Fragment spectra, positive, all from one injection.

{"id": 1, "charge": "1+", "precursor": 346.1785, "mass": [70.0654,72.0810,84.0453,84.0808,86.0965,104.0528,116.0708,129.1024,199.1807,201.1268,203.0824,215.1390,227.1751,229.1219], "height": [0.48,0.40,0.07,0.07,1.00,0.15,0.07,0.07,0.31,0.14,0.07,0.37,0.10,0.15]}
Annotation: Ion C15H28N3O4S+, likely [M+H]+ of C15H27N3O4S; structure open. Class: Carboxylic acids and derivatives. Estimated probability 0.94. tR 104 s.
Candidates for C15H27N3O4S [M+H]+, with the chance of each: Pro-Val-Met, CSCCC(NC(=O)C(NC(=O)C1CCCN1)C(C)C)C(=O)O: 0.08; Pro-Met-Val, CSCCC(NC(=O)C1CCCN1)C(=O)NC(C(=O)O)C(C)C: 0.03; not listed: 0.89
Peak formulas, by exact mass: 227.1751 C12H23N2O2+; 215.1390 C10H19N2O3+; 201.1268 C14H17O+; 199.1807 C11H23N2O+; 129.1024 C6H13N2O+; 116.0708 C5H10NO2+; 104.0528 C4H10NS+; 86.0965 C5H12N+; 84.0808 C5H10N+; 84.0453 C4H6NO+; 72.0810 C4H10N+; 70.0654 C4H8N+

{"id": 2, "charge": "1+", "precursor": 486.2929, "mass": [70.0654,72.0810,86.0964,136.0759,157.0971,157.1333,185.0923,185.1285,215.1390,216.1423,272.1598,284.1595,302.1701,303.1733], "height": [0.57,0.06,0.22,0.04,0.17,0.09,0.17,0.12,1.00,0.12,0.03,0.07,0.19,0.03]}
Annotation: Ion C22H40N5O7+, likely [M+H]+ of C22H39N5O7; structure open. Class: Polypeptides. Estimated probability 1.00. tR 120 s.
Candidates for C22H39N5O7 [M+H]+, with the chance of each: CC(C)CC(NC(=O)C(C)N)C(=O)NC(CO)C(=O)N1CCCC1C(=O)NC(C(=O)O)C(C)C (in silico): 0.06; CC(C)CC(N)C(=O)NC(C)C(=O)NC(CO)C(=O)N1CCCC1C(=O)NC(C(=O)O)C(C)C (in silico): 0.06; not listed: 0.88
Peak formulas, by exact mass: 302.1701 C13H24N3O5+; 284.1595 C13H22N3O4+; 215.1390 C10H19N2O3+; 185.1285 C9H17N2O2+; 185.0923 C8H13N2O3+; 157.1333 C8H17N2O+; 157.0971 C7H13N2O2+; 86.0964 C5H12N+; 72.0810 C4H10N+; 70.0654 C4H8N+

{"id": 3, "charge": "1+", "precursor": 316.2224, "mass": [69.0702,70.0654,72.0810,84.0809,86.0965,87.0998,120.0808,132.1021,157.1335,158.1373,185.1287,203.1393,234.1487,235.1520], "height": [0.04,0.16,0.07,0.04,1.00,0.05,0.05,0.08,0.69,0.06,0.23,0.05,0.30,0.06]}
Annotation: Ion C15H30N3O4+, likely [M+H]+ of C15H29N3O4; structure open. Estimated probability 0.96. tR 139 s.
Candidates for C15H29N3O4 [M+H]+, with the chance of each: Ala-Ile-Ile, CCC(C)C(NC(=O)C(NC(=O)C(C)N)C(C)CC)C(=O)O: 0.08; Ala-Ile-Leu, CCC(C)C(NC(=O)C(C)N)C(=O)NC(CC(C)C)C(=O)O: 0.06; Ala-Leu-Ile, CCC(C)C(NC(=O)C(CC(C)C)NC(=O)C(C)N)C(=O)O: 0.05; Ala-Leu-Leu, CC(C)CC(NC(=O)C(CC(C)C)NC(=O)C(C)N)C(=O)O: 0.03; not listed: 0.78
Peak formulas, by exact mass: 234.1487 C14H20NO2+ (CH10N2O2 lost); 203.1393 C9H19N2O3+; 185.1287 C9H17N2O2+; 157.1335 C8H17N2O+; 132.1021 C6H14NO2+; 120.0808 C8H10N+; 86.0965 C5H12N+; 84.0809 C5H10N+; 72.0810 C4H10N+; 70.0654 C4H8N+

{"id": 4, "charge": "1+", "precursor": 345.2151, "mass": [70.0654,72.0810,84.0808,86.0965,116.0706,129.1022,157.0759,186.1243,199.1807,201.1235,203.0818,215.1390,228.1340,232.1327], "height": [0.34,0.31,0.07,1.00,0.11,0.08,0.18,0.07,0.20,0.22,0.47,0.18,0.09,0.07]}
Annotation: Ion C15H29N4O5+, likely [M+H]+ of C15H28N4O5; structure open. Estimated probability 0.96. tR 107 s.
Candidates for C15H28N4O5 [M+H]+, with the chance of each: Leu-Asn-Val, CC(C)CC(N)C(=O)NC(CC(N)=O)C(=O)NC(C(=O)O)C(C)C: 0.11; Ile-Asn-Val, CCC(C)C(N)C(=O)NC(CC(N)=O)C(=O)NC(C(=O)O)C(C)C: 0.10; not listed: 0.79
Peak formulas, by exact mass: 232.1327 C14H18NO2+; 228.1340 C10H18N3O3+; 215.1390 C10H19N2O3+; 201.1235 C9H17N2O3+; 199.1807 C11H23N2O+; 186.1243 C8H16N3O2+; 157.0759 C10H9N2+; 129.1022 C6H13N2O+; 116.0706 C5H10NO2+; 86.0965 C5H12N+; 84.0808 C5H10N+; 72.0810 C4H10N+; 70.0654 C4H8N+

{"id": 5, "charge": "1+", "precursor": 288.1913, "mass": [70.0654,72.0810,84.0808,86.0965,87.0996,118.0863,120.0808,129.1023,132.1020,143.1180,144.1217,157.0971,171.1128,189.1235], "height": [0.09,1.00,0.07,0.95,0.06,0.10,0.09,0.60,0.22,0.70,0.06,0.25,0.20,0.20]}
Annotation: Ion C13H26N3O4+, likely [M+H]+ of C13H25N3O4; structure open. Estimated probability 0.91. tR 117 s.
Candidates for C13H25N3O4 [M+H]+, with the chance of each: Gly-Val-Leu, CC(C)CC(NC(=O)C(NC(=O)CN)C(C)C)C(=O)O: 0.31; Gly-Val-Ile, CCC(C)C(NC(=O)C(NC(=O)CN)C(C)C)C(=O)O: 0.07; not listed: 0.62
Peak formulas, by exact mass: 189.1235 C8H17N2O3+ (C5H9NO lost); 171.1128 C8H15N2O2+; 157.0971 C7H13N2O2+; 143.1180 C7H15N2O+; 132.1020 C6H14NO2+; 129.1023 C6H13N2O+; 120.0808 C8H10N+; 118.0863 C5H12NO2+; 86.0965 C5H12N+; 84.0808 C5H10N+; 72.0810 C4H10N+; 70.0654 C4H8N+

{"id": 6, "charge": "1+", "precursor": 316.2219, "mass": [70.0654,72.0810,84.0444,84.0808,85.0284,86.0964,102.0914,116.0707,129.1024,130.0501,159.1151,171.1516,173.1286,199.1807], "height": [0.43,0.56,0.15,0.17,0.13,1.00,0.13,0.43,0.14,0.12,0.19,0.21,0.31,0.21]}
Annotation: Ion C15H30N3O4+, likely [M+H]+ of C15H29N3O4; structure open. Estimated probability 0.97. tR 105 s.
Peak formulas, by exact mass: 199.1807 C11H23N2O+; 173.1286 C8H17N2O2+; 130.0501 C5H8NO3+; 129.1024 C6H13N2O+; 116.0707 C5H10NO2+; 102.0914 C5H12NO+; 86.0964 C5H12N+; 85.0284 C4H5O2+; 84.0808 C5H10N+; 84.0444 C4H6NO+; 72.0810 C4H10N+; 70.0654 C4H8N+

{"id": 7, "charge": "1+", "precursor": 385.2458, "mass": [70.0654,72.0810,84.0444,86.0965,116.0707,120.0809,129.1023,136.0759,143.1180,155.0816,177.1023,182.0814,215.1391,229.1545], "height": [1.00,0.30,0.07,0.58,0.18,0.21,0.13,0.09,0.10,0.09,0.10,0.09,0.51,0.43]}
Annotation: Ion C18H33N4O5+, likely [M+H]+ of C18H32N4O5; structure open. Estimated probability 0.98. tR 133 s.
Peak formulas, by exact mass: 229.1545 C11H21N2O3+; 215.1391 C10H19N2O3+; 182.0814 C9H12NO3+; 177.1023 C10H13N2O+; 155.0816 C7H11N2O2+; 143.1180 C7H15N2O+; 136.0759 C8H10NO+; 129.1023 C6H13N2O+; 120.0809 C8H10N+; 116.0707 C5H10NO2+; 86.0965 C5H12N+; 84.0444 C4H6NO+; 72.0810 C4H10N+; 70.0654 C4H8N+

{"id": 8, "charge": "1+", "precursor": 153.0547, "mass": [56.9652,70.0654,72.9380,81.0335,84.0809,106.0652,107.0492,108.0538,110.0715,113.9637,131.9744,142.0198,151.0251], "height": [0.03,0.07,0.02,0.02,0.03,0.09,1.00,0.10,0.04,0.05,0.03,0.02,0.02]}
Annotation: Ion C8H9O3+, likely [M+H]+ of C8H8O3; structure open. Estimated probability 0.94. tR 99 s.
Candidates for C8H8O3 [M+H]+, with the chance of each: 3-Hydroxyphenylacetic acid, O=C(O)Cc1cccc(O)c1: 0.11; 4-hydroxyphenylacetic acid, O=C(O)Cc1ccc(O)cc1: 0.08; Phenoxyacetic acid, O=C(O)COc1ccccc1: 0.03; 2-Hydroxyphenylacetic acid, O=C(O)Cc1ccccc1O: 0.03; not listed: 0.75
Peak formulas, by exact mass: 107.0492 C7H7O+ (CH2O2 lost)

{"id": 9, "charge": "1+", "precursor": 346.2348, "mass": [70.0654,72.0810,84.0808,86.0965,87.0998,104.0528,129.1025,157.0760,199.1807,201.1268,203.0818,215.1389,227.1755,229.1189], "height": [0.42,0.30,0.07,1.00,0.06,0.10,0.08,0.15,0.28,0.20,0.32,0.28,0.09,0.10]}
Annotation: Ion C16H32N3O5+, likely [M+H]+ of C16H31N3O5; structure open. Class: Polypeptides. Estimated probability 0.93. tR 105 s.
Peak formulas, by exact mass: 229.1189 C10H17N2O4+; 227.1755 C12H23N2O2+; 215.1389 C10H19N2O3+; 201.1268 C14H17O+; 199.1807 C11H23N2O+; 157.0760 C10H9N2+; 129.1025 C6H13N2O+; 86.0965 C5H12N+; 84.0808 C5H10N+; 72.0810 C4H10N+; 70.0654 C4H8N+

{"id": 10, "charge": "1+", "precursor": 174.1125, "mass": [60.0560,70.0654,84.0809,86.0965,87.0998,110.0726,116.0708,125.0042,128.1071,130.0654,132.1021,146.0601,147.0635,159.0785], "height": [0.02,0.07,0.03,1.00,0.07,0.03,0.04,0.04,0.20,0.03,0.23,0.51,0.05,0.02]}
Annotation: Ion C8H16NO3+, likely [M+H]+ of C8H15NO3; structure open. Class: Carboxylic acids and derivatives. Estimated probability 1.00. tR 126 s.
Candidates for C8H15NO3 [M+H]+, with the chance of each: N-acetyl-l-leucine, CC(=O)NC(CC(C)C)C(=O)O: 0.24; N-Acetyl-allo-isoleucine, CCC(C)C(NC(C)=O)C(=O)O: 0.12; N-acetyl-d-norleucine, CCCCC(NC(C)=O)C(=O)O: 0.10; not listed: 0.54
Peak formulas, by exact mass: 132.1021 C6H14NO2+ (C2H2O lost); 128.1071 C7H14NO+ (CH2O2 lost); 86.0965 C5H12N+ (C3H4O3 lost); 70.0654 C4H8N+

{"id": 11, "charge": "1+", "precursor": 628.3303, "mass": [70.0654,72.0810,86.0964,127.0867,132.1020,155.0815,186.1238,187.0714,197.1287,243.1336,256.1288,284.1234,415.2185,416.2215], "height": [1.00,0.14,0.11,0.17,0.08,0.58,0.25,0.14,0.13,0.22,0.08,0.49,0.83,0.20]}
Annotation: Ion C27H46N7O10+, likely [M+H]+ of C27H45N7O10; structure open. Class: Carboxylic acids and derivatives. Estimated probability 0.93. tR 128 s.
Peak formulas, by exact mass: 415.2185 C18H31N4O7+; 197.1287 C10H17N2O2+; 186.1238 C8H16N3O2+; 155.0815 C7H11N2O2+; 132.1020 C6H14NO2+; 127.0867 C6H11N2O+; 86.0964 C5H12N+; 72.0810 C4H10N+; 70.0654 C4H8N+

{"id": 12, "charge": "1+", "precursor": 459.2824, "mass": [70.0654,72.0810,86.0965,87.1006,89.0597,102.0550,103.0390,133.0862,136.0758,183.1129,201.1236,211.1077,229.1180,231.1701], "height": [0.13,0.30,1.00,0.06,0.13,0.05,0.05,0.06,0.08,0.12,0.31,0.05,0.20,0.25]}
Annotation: Ion C21H39N4O7+, likely [M+H]+ of C21H38N4O7; structure open. Class: Polypeptides. Estimated probability 1.00. tR 135 s.
Candidates for C21H38N4O7 [M+H]+, with the chance of each: CC(C)CC(NC(=O)C(NC(=O)C(N)CCC(=O)O)C(C)C)C(=O)NC(C(=O)O)C(C)C (in silico): 0.16; not listed: 0.84
Peak formulas, by exact mass: 231.1701 C11H23N2O3+; 229.1180 C10H17N2O4+; 211.1077 C10H15N2O3+; 201.1236 C9H17N2O3+; 183.1129 C9H15N2O2+; 136.0758 C8H10NO+; 133.0862 C6H13O3+; 103.0390 C4H7O3+; 102.0550 C4H8NO2+; 89.0597 C4H9O2+; 86.0965 C5H12N+; 72.0810 C4H10N+; 70.0654 C4H8N+

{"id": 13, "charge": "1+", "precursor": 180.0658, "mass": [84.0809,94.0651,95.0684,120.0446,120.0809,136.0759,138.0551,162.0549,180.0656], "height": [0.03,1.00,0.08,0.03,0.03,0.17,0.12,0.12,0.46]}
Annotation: 4-Acetamidobenzoic acid, C9H9NO3, [M+H]+, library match (level 2). SMILES CC(=O)Nc1ccc(C(=O)O)cc1. tR 113 s.
Peak formulas, by exact mass: 180.0656 precursor; 162.0549 C9H8NO2+ (H2O lost); 138.0551 C7H8NO2+ (C2H2O lost); 136.0759 C8H10NO+ (CO2 lost); 120.0446 C7H6NO+ (C2H4O2 lost); 94.0651 C6H8N+ (C3H2O3 lost)

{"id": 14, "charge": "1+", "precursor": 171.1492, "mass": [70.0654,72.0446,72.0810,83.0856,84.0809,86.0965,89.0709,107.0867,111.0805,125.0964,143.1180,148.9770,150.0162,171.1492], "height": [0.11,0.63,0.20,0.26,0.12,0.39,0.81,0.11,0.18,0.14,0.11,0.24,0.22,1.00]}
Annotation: Ion C9H19N2O+, likely [M+H]+ of C9H18N2O; structure open. Estimated probability 0.91. tR 129 s.
Candidates for C9H18N2O [M+H]+, with the chance of each: 3-Cyclohexyl-1,1-dimethylurea, CN(C)C(=O)NC1CCCCC1: 0.16; not listed: 0.84
Peak formulas, by exact mass: 171.1492 precursor; 143.1180 C7H15N2O+ (C2H4 lost); 125.0964 C8H13O+ (CH6N2 lost); 111.0805 C7H11O+ (C2H8N2 lost); 107.0867 C8H11+ (CH8N2O lost); 89.0709 C3H9N2O+ (C6H10 lost); 86.0965 C5H12N+ (C4H7NO lost); 84.0809 C5H10N+ (C4H9NO lost); 83.0856 C6H11+ (C3H8N2O lost); 72.0810 C4H10N+ (C5H9NO lost); 72.0446 C3H6NO+ (C6H13N lost); 70.0654 C4H8N+

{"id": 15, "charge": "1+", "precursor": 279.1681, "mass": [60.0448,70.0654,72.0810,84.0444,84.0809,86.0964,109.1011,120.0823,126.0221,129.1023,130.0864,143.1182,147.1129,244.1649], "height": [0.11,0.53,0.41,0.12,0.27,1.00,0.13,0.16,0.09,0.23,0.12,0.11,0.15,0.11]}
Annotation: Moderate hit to H-Leu-Phe-OH, CC(C)CC(N)C(=O)NC(Cc1ccccc1)C(=O)O; C15H22N2O3 as [M+H]+. The formula is firmer than the structure. Belongs to Organic acids and derivatives / Carboxylic acids and derivatives. tR 108 s.
Peak formulas, by exact mass: 147.1129 C6H15N2O2+; 130.0864 C6H12NO2+; 129.1023 C6H13N2O+; 86.0964 C5H12N+; 84.0809 C5H10N+; 84.0444 C4H6NO+; 72.0810 C4H10N+; 70.0654 C4H8N+; 60.0448 C2H6NO+

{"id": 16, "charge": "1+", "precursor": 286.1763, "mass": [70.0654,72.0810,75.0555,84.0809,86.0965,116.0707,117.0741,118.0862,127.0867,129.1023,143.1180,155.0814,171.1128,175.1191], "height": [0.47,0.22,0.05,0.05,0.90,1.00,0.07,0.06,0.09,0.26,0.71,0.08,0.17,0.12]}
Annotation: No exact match. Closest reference: Leucylproline, CC(C)CC(N)C(=O)N1CCCC1C(=O)O ([M+H]+ 229.1547), shifted by +57.0215 (+C2H3NO). Formula C13H23N3O4, [M+H]+. The link is tentative. tR 107 s.
Peak formulas, by exact mass: 143.1180 C7H15N2O+; 129.1023 C6H13N2O+; 127.0867 C6H11N2O+; 116.0707 C5H10NO2+; 86.0965 C5H12N+; 84.0809 C5H10N+; 72.0810 C4H10N+; 70.0654 C4H8N+

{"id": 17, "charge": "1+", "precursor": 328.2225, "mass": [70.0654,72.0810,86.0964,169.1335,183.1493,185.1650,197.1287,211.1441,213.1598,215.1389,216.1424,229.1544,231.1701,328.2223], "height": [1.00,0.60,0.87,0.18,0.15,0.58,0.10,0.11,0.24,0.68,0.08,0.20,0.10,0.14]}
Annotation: Ion C16H30N3O4+, likely [M+H]+ of C16H29N3O4; structure open. Estimated probability 0.99. tR 125 s.
Candidates for C16H29N3O4 [M+H]+, with the chance of each: Ile-Val-Pro, CCC(C)C(N)C(=O)NC(C(=O)N1CCCC1C(=O)O)C(C)C: 0.08; Leu-Val-Pro, CC(C)CC(N)C(=O)NC(C(=O)N1CCCC1C(=O)O)C(C)C: 0.05; not listed: 0.87
Peak formulas, by exact mass: 328.2223 precursor; 231.1701 C11H23N2O3+ (C5H7NO lost); 229.1544 C11H21N2O3+ (C5H9NO lost); 215.1389 C10H19N2O3+; 213.1598 C11H21N2O2+; 211.1441 C11H19N2O2+; 197.1287 C10H17N2O2+; 185.1650 C10H21N2O+; 183.1493 C10H19N2O+; 169.1335 C9H17N2O+; 86.0964 C5H12N+; 72.0810 C4H10N+; 70.0654 C4H8N+

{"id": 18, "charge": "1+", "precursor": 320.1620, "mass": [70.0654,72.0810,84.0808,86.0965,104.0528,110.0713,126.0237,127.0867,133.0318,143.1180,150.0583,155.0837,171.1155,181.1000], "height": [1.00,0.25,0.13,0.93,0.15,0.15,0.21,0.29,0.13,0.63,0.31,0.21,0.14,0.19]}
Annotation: Ion C13H26N3O4S+, likely [M+H]+ of C13H25N3O4S; structure open. Estimated probability 0.96. tR 114 s.
Candidates for C13H25N3O4S [M+H]+, with the chance of each: Gly-Leu-Met, CSCCC(NC(=O)C(CC(C)C)NC(=O)CN)C(=O)O: 0.21; Gly-Ile-Met, CCC(C)C(NC(=O)CN)C(=O)NC(CCSC)C(=O)O: 0.04; not listed: 0.75
Peak formulas, by exact mass: 181.1000 C6H17N2O2S+; 150.0583 C5H12NO2S+; 143.1180 C7H15N2O+; 133.0318 C5H9O2S+; 127.0867 C6H11N2O+; 110.0713 C5H8N3+; 104.0528 C4H10NS+; 86.0965 C5H12N+; 84.0808 C5H10N+; 72.0810 C4H10N+; 70.0654 C4H8N+

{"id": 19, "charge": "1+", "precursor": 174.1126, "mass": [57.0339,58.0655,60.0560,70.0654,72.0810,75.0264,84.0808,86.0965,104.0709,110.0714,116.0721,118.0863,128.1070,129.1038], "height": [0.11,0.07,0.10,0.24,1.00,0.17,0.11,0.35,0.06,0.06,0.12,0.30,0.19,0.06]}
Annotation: Ion C8H16NO3+, likely [M+H]+ of C8H15NO3; structure open. Class: Carboxylic acids and derivatives. Estimated probability 0.98. tR 104 s.
Peak formulas, by exact mass: 128.1070 C7H14NO+ (CH2O2 lost); 118.0863 C5H12NO2+ (C3H4O lost); 104.0709 C4H10NO2+ (C4H6O lost); 86.0965 C5H12N+ (C3H4O3 lost); 84.0808 C5H10N+ (C3H6O3 lost); 72.0810 C4H10N+; 70.0654 C4H8N+; 58.0655 C3H8N+; 57.0339 C3H5O+

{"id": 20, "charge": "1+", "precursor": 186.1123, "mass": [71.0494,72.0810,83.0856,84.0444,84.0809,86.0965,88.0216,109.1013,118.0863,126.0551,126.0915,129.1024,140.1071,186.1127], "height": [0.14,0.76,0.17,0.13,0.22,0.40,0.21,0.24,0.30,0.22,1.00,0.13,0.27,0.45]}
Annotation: Ion C9H16NO3+, likely [M+H]+ of C9H15NO3; structure open. Estimated probability 0.92. tR 137 s.
Peak formulas, by exact mass: 186.1127 precursor; 140.1071 C8H14NO+ (CH2O2 lost); 126.0915 C7H12NO+ (C2H4O2 lost); 126.0551 C6H8NO2+ (C3H8O lost); 118.0863 C5H12NO2+ (C4H4O lost); 109.1013 C8H13+ (CH3NO3 lost); 86.0965 C5H12N+; 84.0809 C5H10N+; 84.0444 C4H6NO+; 83.0856 C6H11+; 72.0810 C4H10N+; 71.0494 C4H7O+

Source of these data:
Organism: Mus musculus
Acquired on: Q-Exactive
Preparation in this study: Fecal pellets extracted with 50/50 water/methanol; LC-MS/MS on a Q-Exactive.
Extract: 50/50 water/methanol
Latitude and longitude as deposited: 32.84 N, 117.26 W
Genotype: LDLR knockout
Medium: high-fat diet
Cage: 9
Dose: 4 weeks
Treatment: intermittent hypoxia (IHH)
Material: feces
Time: collection 7
Setting: In chamber
Project: Mouse Fecal Metabolites
MassIVE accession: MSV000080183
